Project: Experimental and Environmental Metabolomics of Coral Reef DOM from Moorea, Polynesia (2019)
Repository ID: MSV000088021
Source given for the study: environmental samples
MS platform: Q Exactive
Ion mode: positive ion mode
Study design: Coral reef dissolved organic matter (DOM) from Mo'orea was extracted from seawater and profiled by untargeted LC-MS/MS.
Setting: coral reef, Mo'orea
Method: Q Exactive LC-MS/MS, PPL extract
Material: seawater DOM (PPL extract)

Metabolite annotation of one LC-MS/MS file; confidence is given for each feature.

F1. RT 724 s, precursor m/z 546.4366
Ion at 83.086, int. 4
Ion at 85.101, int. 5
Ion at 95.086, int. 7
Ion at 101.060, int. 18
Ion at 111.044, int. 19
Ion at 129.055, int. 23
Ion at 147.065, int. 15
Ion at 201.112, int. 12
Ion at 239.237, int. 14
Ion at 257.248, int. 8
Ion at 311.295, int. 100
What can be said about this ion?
The ion is C30H60NO7+. Class: Fatty Acyls.
Annotated peaks: 83.086: C6H11+; 85.101: C6H13+; 95.086: C7H11+; 101.060: C5H9O2+; 111.044: C6H7O2+; 201.112: C10H17O4+; 239.237: C16H31O+; 257.248: C16H33O2+; 311.295: C20H39O2+

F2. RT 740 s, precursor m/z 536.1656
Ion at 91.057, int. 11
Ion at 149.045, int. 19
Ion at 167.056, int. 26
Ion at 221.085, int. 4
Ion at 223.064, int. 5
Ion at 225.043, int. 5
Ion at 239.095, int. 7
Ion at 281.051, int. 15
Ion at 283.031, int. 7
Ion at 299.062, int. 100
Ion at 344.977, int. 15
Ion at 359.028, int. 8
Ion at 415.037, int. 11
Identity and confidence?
Not annotated.

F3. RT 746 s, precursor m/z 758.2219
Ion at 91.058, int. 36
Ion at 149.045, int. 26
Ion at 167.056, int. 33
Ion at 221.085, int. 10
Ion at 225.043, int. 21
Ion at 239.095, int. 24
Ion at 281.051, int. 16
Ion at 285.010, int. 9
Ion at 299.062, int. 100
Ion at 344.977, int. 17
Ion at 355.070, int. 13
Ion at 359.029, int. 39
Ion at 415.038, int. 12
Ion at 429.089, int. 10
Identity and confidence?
No annotation.

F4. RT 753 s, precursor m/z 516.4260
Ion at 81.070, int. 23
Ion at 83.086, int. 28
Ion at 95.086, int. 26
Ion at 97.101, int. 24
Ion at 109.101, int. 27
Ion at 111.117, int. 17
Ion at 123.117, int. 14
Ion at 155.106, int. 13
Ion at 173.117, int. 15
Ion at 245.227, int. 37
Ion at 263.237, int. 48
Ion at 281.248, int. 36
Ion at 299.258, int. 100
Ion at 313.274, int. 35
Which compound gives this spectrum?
The ion is C29H58NO6+.
Annotated peaks: 81.070: C6H9+; 83.086: C6H11+; 95.086: C7H11+; 97.101: C7H13+; 109.101: C8H13+; 111.117: C8H15+; 123.117: C9H15+; 155.106: C9H15O2+; 173.117: C9H17O3+; 245.227: C18H29+; 263.237: C18H31O+; 281.248: C18H33O2+; 299.258: C18H35O3+; 313.274: C19H37O3+

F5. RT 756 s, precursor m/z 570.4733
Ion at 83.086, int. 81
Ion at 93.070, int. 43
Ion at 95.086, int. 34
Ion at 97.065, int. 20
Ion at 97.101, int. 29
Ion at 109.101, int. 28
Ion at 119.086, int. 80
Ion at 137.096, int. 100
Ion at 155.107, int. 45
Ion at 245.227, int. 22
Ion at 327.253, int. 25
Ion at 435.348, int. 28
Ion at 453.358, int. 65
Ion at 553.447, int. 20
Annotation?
Ion C33H64NO6+, likely [M+NH4]+ of C33H60O6; structure open.
Annotated peaks: 83.086: C6H11+; 93.070: C7H9+; 95.086: C7H11+; 97.065: C6H9O+; 97.101: C7H13+; 109.101: C8H13+; 119.086: C9H11+; 137.096: C9H13O+; 155.107: C9H15O2+; 245.227: C18H29+; 327.253: C19H35O4+; 453.358: C27H49O5+ (loss of C6H15NO); 553.447: C33H61O6+ (loss of NH3)

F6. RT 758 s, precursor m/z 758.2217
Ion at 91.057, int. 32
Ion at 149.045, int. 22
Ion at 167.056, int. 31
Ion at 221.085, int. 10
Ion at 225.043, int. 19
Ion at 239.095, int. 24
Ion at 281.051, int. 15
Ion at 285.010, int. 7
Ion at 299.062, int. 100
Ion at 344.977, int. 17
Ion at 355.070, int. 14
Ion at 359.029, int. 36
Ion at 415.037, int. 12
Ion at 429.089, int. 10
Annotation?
Not annotated.

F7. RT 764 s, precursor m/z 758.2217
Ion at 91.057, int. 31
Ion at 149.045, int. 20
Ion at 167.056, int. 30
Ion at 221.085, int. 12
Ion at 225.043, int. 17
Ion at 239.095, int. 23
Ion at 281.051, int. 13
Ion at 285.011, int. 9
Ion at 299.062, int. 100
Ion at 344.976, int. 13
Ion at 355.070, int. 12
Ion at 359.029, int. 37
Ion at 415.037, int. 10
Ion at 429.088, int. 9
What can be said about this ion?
No confident match or formula.

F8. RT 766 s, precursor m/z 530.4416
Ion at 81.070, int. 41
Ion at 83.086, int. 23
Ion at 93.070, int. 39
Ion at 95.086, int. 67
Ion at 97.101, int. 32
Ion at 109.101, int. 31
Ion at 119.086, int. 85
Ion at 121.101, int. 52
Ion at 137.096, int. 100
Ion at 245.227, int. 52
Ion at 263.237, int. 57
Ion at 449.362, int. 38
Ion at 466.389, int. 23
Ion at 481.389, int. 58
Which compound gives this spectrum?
Ion formula probably C30H60NO6+.
Annotated peaks: 81.070: C6H9+; 83.086: C6H11+; 93.070: C7H9+; 95.086: C7H11+; 97.101: C7H13+; 109.101: C8H13+; 119.086: C9H11+; 121.101: C9H13+; 137.096: C9H13O+; 245.227: C18H29+; 263.237: C18H31O+; 449.362: C28H49O4+ (loss of C2H11NO2); 466.389: C28H52NO4+ (loss of C2H8O2); 481.389: C29H53O5+ (loss of CH7NO)

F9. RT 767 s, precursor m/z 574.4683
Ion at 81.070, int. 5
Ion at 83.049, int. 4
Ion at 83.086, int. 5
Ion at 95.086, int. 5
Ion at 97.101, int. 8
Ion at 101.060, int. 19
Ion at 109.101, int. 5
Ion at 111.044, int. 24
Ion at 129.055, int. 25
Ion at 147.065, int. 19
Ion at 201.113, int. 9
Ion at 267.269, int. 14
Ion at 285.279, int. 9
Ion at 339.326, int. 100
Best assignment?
The ion is C32H64NO7+. Class: Fatty Acyls.
Annotated peaks: 81.070: C6H9+; 83.049: C5H7O+; 83.086: C6H11+; 95.086: C7H11+; 97.101: C7H13+; 101.060: C5H9O2+; 109.101: C8H13+; 111.044: C6H7O2+; 201.113: C10H17O4+; 267.269: C18H35O+; 285.279: C18H37O2+; 339.326: C22H43O2+

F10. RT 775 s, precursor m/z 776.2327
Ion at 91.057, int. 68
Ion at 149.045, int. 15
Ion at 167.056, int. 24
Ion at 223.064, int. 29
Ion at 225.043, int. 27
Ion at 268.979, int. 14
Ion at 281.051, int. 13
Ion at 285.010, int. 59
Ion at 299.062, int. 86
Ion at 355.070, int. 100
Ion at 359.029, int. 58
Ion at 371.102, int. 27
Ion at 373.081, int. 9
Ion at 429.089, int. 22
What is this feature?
No annotation.

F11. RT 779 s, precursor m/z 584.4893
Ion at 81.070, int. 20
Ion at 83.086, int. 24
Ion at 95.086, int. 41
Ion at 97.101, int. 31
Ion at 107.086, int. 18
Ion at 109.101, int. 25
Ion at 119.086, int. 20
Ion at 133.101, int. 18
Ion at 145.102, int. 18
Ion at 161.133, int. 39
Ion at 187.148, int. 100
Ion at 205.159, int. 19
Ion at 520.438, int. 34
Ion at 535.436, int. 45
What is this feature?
Ion formula probably C34H66NO6+.
Annotated peaks: 81.070: C6H9+; 83.086: C6H11+; 95.086: C7H11+; 97.101: C7H13+; 107.086: C8H11+; 109.101: C8H13+; 119.086: C9H11+; 133.101: C10H13+; 145.102: C11H13+; 161.133: C12H17+; 187.148: C14H19+; 205.159: C14H21O+; 520.438: C32H58NO4+ (loss of C2H8O2); 535.436: C33H59O5+ (loss of CH7NO)
